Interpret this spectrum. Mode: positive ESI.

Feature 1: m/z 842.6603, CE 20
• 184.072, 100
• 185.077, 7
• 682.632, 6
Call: phosphatidylcholine; PC 40:2; C48H92NO8P; [M+H]+. Elutes at 5.5 min.
Assigned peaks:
- m/z 682.632 C42H84NO5+

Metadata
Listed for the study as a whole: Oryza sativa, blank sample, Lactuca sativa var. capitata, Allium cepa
MS platform: Waters Xevo G2 Q-Tof
Sample: tissue: seed; organism: Brassica napus
Data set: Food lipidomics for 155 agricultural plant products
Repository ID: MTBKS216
